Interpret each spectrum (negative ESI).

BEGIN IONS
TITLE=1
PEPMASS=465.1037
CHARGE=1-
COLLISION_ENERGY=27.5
465.1033 16 precursor
355.0663 6
339.0710 7
329.0875 48 C14H17O9- (loss of C7H4O3)
303.0503 18
300.9976 5
286.0439 7
285.1334 10
285.0403 100 C15H9O6- (loss of C6H12O6)
243.0297 9 C13H7O5-
241.0505 39 C14H9O4-
217.0505 18 C12H9O4-
201.0192 4
199.0399 21 C12H7O3-
193.0136 9
192.0064 7
176.0114 6
175.0400 21 C10H7O3-
167.0349 26 C8H7O4-
166.0271 41 C8H6O4-•
165.0192 15 C8H5O4-
164.0114 8
161.0240 5 C9H5O3-
149.0243 38 C8H5O3-
138.0324 8
137.0245 24 C7H5O3-
125.0244 37 C6H5O3-
121.0295 7 C7H5O2-
109.0295 18 C6H5O2-
101.0245 4
99.0451 5
89.0244 8
81.0345 4 C5H5O-
71.0137 7
59.0138 20
57.0345 6
END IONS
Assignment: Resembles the [M+HCOO]- spectrum of Cyanidin 3-Galactoside ([O-]c1cc(-c2[o+]c3cc(O)cc(O)c3cc2OC2OC(CO)C(O)C(O)C2O)ccc1O, m/z 493.0988); the precursor differs by -CO. Likely C20H20O10, observed as [M+HCOO]-. The scaffold is a hypothesis. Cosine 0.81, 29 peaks.

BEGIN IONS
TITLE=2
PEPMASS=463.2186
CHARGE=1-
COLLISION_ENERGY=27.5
463.2183 57 precursor
301.0347 2
300.0266 4
271.0246 2
255.0300 2
253.0931 3
227.1290 10 C12H19O4-
209.1180 2
184.1425 5
183.1390 100 C11H19O2-
165.1285 9 C11H17O-
161.0452 2
113.0246 2
101.0243 5 C4H5O3-
91.0400 1
89.0245 2
85.0295 2
83.0139 1
73.0296 2
71.0138 5 C3H3O2-
59.0138 6 C2H3O2-
END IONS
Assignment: Ion formula C21H35O11-; adduct and structure open.

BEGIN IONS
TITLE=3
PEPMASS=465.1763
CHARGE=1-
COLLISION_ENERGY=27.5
465.1747 2 precursor
317.1139 3
285.0422 2
241.0509 1
230.1182 1
183.1024 2
167.0586 1
163.0400 2
145.0300 1
138.0278 3
137.0244 100 C7H5O3-
125.0245 2
119.0503 2
106.0665 2
94.0380 1
93.0346 61 C6H5O-
78.9590 1
71.0138 1
61.9883 2
59.0138 4 C2H3O2-
END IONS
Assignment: Likely formula C23H30O10 ([M-H]-, ion C23H29O10-).

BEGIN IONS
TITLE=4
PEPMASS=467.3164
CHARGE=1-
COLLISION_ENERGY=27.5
467.3164 100 precursor
450.3070 1
449.3055 8 C30H41O3- (loss of H2O)
423.3256 1
421.3114 1 C29H41O2- (loss of CH2O2)
405.3159 2 C29H41O- (loss of CH2O3)
270.3080 1
85.8995 1
71.0501 1 C4H7O-
END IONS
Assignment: Ion formula C30H43O4-; adduct and structure open.

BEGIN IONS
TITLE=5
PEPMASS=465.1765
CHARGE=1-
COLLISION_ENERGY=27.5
465.1771 2 precursor
317.1139 1
285.0407 2
229.1438 2
183.1029 2
138.0278 2
137.0244 100 C7H5O3-
125.0241 1
94.0379 1
93.0346 62 C6H5O-
71.0138 1
61.9882 1
59.0138 3
END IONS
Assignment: Likely formula C23H30O10 ([M-H]-, ion C23H29O10-).

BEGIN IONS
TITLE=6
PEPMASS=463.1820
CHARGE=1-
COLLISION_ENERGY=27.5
463.1795 43 precursor
346.1591 3
345.1550 36 C16H25O8- (loss of C4H6O4)
327.1432 1
301.0335 1
300.0278 2
271.0244 1
228.1317 3
227.1287 60 C12H19O4-
209.1185 3
184.1422 5
183.1389 100 C11H19O2-
166.1319 1
165.1284 30 C11H17O-
135.0299 49 C4H7O5-
123.0091 1
117.0193 2
111.0814 2
89.0243 3
75.0087 14 C2H3O3-
72.9934 1
71.0138 2
59.0138 3
END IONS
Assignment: Ion formula C20H31O12-; adduct and structure open.

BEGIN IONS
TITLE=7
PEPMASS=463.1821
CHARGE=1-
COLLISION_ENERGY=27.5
463.1815 36 precursor
445.0779 4
346.1586 3
345.1553 43 C16H25O8- (loss of C4H6O4)
327.1457 4 C16H23O7- (loss of C4H8O5)
301.0349 18
300.0273 19
271.0248 13
255.0303 6
243.0295 2
228.1321 3
227.1289 75 C12H19O4-
209.1180 4 C12H17O3-
184.1423 5
183.1389 100 C11H19O2-
178.9983 3
166.1316 2
165.1284 35 C11H17O-
151.0031 5
137.0248 4 C7H5O3-
136.0328 2
135.0300 85 C4H7O5-
117.0194 4
111.0816 3
107.0138 1
101.0244 2
99.0085 2
93.0348 2
89.0244 5 C3H5O3-
75.0087 26 C2H3O3-
73.0295 2
72.9930 3
71.0137 5 C3H3O2-
61.9882 2
59.0139 6 C2H3O2-
57.0345 1
END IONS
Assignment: Likely formula C20H32O12 ([M-H]-, ion C20H31O12-).

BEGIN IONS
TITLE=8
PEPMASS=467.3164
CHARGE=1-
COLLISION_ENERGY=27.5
467.3168 100 precursor
450.3099 1
449.3067 18 C30H41O3- (loss of H2O)
437.3061 5 C29H41O3- (loss of CH2O)
423.3260 2
421.3151 1
414.2328 1
407.2941 2
405.3170 1 C29H41O- (loss of CH2O3)
395.2930 2
391.0292 2
389.2828 1
357.2626 1
307.2439 1 C23H31- (loss of C7H12O4)
304.9315 1
300.9984 5
280.3396 1
274.7754 1
245.0432 2
239.2024 1 C15H27O2-
217.2365 1
169.0142 3
161.0250 1 C9H5O3-
125.0244 3 C6H5O3-
97.9314 1
97.0658 2 C6H9O-
95.0142 1 C5H3O2-
92.9519 1
88.8933 1
83.0502 9 C5H7O-
71.0502 1 C4H7O-
61.9881 1
59.0137 2 C2H3O2-
END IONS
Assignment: Ion formula C30H43O4-; adduct and structure open.

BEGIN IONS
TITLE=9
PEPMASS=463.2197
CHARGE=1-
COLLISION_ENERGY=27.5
463.2184 61 precursor
301.0348 5
301.0027 1
300.0271 9
271.0247 6
255.0296 2
253.0926 5 C9H17O8-
243.0296 2
235.0829 1
227.1288 13 C12H19O4-
209.1183 1
184.1422 6
183.1389 100 C11H19O2-
169.0147 1
165.1284 9 C11H17O-
151.0036 1
135.0300 1
125.0247 1
123.0091 1
113.0244 2
111.0814 1
107.0137 1
101.0242 4
95.0137 1
89.0244 4 C3H5O3-
85.0296 1
73.0295 1
71.0137 4
59.0139 6 C2H3O2-
END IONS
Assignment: Likely formula C21H36O11 ([M-H]-, ion C21H35O11-).

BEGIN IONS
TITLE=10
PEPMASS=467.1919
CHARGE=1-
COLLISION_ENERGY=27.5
467.1919 100 precursor
329.0508 9
177.0410 2
170.0177 2
169.0142 81 C7H5O5-
168.0063 3
151.0037 6
141.0195 1
140.0115 4
139.0036 5
136.9884 2
129.0192 2
126.0279 1
125.0244 52 C6H5O3-
124.0169 1
123.0088 10
111.0089 3
107.0139 7
101.0242 1
99.0088 1
97.0296 1
95.0137 2
89.0245 1
85.0294 2
71.0138 3 C3H3O2-
67.0189 1
59.0138 2
END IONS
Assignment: Likely formula C23H32O10 ([M-H]-, ion C23H31O10-).

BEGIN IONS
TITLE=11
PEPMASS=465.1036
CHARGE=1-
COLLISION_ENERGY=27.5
465.1039 21 precursor
355.0664 4
339.0725 8 C15H15O9- (loss of C6H6O3)
329.0875 16 C14H17O9- (loss of C7H4O3)
286.0446 5
285.0404 100 C15H9O6- (loss of C6H12O6)
243.0294 9 C13H7O5-
242.0218 3
241.0506 49 C14H9O4-
217.0504 22 C12H9O4-
213.0548 5
201.0192 3
199.0400 27 C12H7O3-
198.0320 6
193.0138 2 C9H5O5-
192.0066 3
177.0185 4
176.0116 6
175.0399 24 C10H7O3-
174.0322 3
171.0452 3 C11H7O2-
167.0352 8 C8H7O4-
166.0271 19 C8H6O4-•
165.0193 5 C8H5O4-
164.0113 4
161.0240 6 C9H5O3-
149.0244 20 C8H5O3-
138.0320 4
137.0243 9 C7H5O3-
125.0244 29 C6H5O3-
109.0294 4 C6H5O2-
89.0245 5
71.0138 4
70.0492 4
59.0138 10
57.0345 4
END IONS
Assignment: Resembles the [M+HCOO]- spectrum of Cyanidin 3-Galactoside ([O-]c1cc(-c2[o+]c3cc(O)cc(O)c3cc2OC2OC(CO)C(O)C(O)C2O)ccc1O, m/z 493.0988); the precursor differs by -CO. That gives C20H20O10 ([M+HCOO]-). Treat the relationship as a lead only. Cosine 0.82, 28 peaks.

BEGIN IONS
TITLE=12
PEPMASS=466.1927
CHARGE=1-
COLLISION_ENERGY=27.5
403.1992 9
300.9982 2
285.0418 1
183.1392 3
165.1283 4
161.0441 2
161.0250 2
151.1980 1
145.0293 3
137.0245 3
125.0240 1
123.0088 1
109.9257 1
101.0241 2
93.0346 2
86.9884 1
85.0292 2
71.0138 2
70.9458 1
61.9883 100
60.0171 1
59.0138 17 C2H3O2-
END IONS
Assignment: Precursor ion composition C19H32NO12-; no structure assigned.

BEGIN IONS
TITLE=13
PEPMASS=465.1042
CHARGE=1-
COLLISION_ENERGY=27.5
465.1033 100 precursor
447.0813 3
314.0589 3
313.0563 46 C13H13O9- (loss of C8H8O3)
303.0406 4
302.0349 5
301.0332 4
300.9983 4
300.0277 2
285.0399 3
273.0320 2
241.0352 3
183.0295 3
170.0175 2
169.0141 89 C7H5O5-
168.0060 3
167.0349 2
161.0244 3
153.0195 2
151.0400 25 C8H7O3-
151.0036 10
140.0117 3
139.0036 6
137.0245 11 C7H5O3-
125.0244 74 C6H5O3-
123.0089 13
121.0297 5 C7H5O2-
111.0090 3
107.0138 13
101.0244 2
93.0344 5 C6H5O-
91.0190 2
85.0296 2
83.0138 2
71.0139 8 C3H3O2-
59.0138 5 C2H3O2-
END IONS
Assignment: Ion formula C21H21O12-; adduct and structure open.

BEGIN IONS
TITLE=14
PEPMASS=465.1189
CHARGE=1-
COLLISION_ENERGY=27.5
465.1190 36 precursor
355.0819 7 C19H15O7- (loss of C6H6O2)
342.0695 8
341.0665 100 C18H13O7- (loss of C7H8O2)
297.0746 3
289.0714 5 C15H13O6- (loss of C10H8O3)
285.0404 3
281.0450 5
271.0607 5 C15H11O5- (loss of C10H10O4)
231.0295 9 C12H7O5-
219.0293 14
218.0213 4
217.0141 30
216.0064 8
203.0351 5 C11H7O4-
191.0347 9 C10H7O4-
190.0271 12 C10H6O4-•
189.0193 44
187.0399 3
177.0193 23 C9H5O4-
175.0408 5 C10H7O3-
163.0395 2
161.0241 3
160.0167 4
151.0400 8 C8H7O3-
147.0449 3
145.0294 3
137.0242 4
133.0293 3
125.0242 3
123.0453 17 C7H7O2-
119.0499 2
109.0295 17 C6H5O2-
108.0217 11 C6H4O2-•
93.0346 3
59.0138 4
END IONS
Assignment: Likely formula C25H22O9 ([M-H]-, ion C25H21O9-).

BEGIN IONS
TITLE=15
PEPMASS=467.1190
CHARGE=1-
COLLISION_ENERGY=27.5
467.1185 100 precursor
407.0980 13 C19H19O10- (loss of C2H4O2)
383.9052 1
302.0023 2
300.9993 4
231.1020 1
191.0558 5 C7H11O6-
191.0190 2
174.0169 12 C6H6O6-•
173.0457 2 C7H9O5-
169.0136 1 C7H5O5-
161.0239 2 C9H5O3-
157.0138 2 C6H5O5-
147.0452 25 C9H7O2-
129.0193 2 C5H5O4-
127.0039 2 C5H3O4-
125.0239 1 C6H5O3-
123.0085 1
118.9750 1
115.0111 1
115.0042 6 C4H3O4-
113.9958 12 C4H2O4-•
113.0242 3 C5H5O3-
111.0089 3 C5H3O3-
101.0250 1 C4H5O3-
99.0086 3 C4H3O3-
93.0346 3 C6H5O-
87.0088 3 C3H3O3-
85.0295 9 C4H5O2-
83.0137 2 C4H3O2-
73.0293 1 C3H5O2-
72.9930 2 C2HO3-
71.0138 3 C3H3O2-
69.0347 2 C4H5O-
68.9980 2 C3HO2-
59.0139 3 C2H3O2-
END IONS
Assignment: Ion formula C21H23O12-; adduct and structure open. Class: Fatty Acyls.

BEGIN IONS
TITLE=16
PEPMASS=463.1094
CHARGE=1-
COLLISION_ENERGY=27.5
463.1090 100 precursor
331.0678 4 C13H15O10- (loss of C5H8O4)
175.0256 1
169.0135 5
168.0064 100 C7H4O5-•
167.0349 1
151.0025 1
149.9958 40
125.0245 25 C6H5O3-
124.0167 24 C6H4O3-•
123.0089 8
59.0138 1
END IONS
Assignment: Likely formula C18H24O14 ([M-H]-, ion C18H23O14-).

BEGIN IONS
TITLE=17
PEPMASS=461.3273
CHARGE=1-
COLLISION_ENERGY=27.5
461.3311 10 precursor
444.3225 7
443.3169 64 C28H43O4- (loss of H2O)
431.3156 5
413.3060 5 C27H41O3- (loss of CH4O2)
400.3316 9
399.3266 100 C27H43O2- (loss of CH2O3)
397.3113 10 C27H41O2- (loss of CH2O2 + H2O)
382.3206 3
381.3166 38 C27H41O- (loss of CH4O4)
381.2737 3
379.3003 2
367.3019 8 C26H39O- (loss of C2H6O4)
365.2826 3
351.2699 3
299.1465 2
299.0196 6
298.0109 5
293.2114 8
275.2021 4
271.0239 5
270.0165 7
245.0078 4
241.0144 7
235.1712 2
225.1131 2
214.0273 2
207.1026 3
205.1595 8 C14H21O-
97.0655 2
73.0294 2
71.0501 2
71.0136 2
61.9883 2
60.9931 3
59.0137 11 C2H3O2-
END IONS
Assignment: Likely formula C28H46O5 ([M-H]-, ion C28H45O5-).

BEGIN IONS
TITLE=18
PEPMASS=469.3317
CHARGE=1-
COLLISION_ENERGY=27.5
469.3326 100 precursor
467.3178 1
455.3163 1 C29H43O4- (loss of CH2)
439.2848 1 C28H39O4- (loss of C2H6)
424.3302 1
423.3273 9 C29H43O2- (loss of CH2O2)
421.3127 2 C29H41O2- (loss of CH4O2)
407.2907 1
406.2863 4
405.3179 1 C29H41O- (loss of CH2O2 + H2O)
390.2883 1
389.2855 3 C28H37O- (loss of C2H8O3)
387.3071 1 C29H39- (loss of CH6O4)
374.2589 1
169.0142 1
125.0247 1 C6H5O3-
97.0659 1 C6H9O-
58.0059 1
END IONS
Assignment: Ion formula C30H45O4-; adduct and structure open. Class: Prenol lipids.

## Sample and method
Species named by the depositors: Rosa multiflora
Acquired on: Q Exactive
Title: Reference metabolome of Rosa multiflora, several tissues, redundant spectra removed
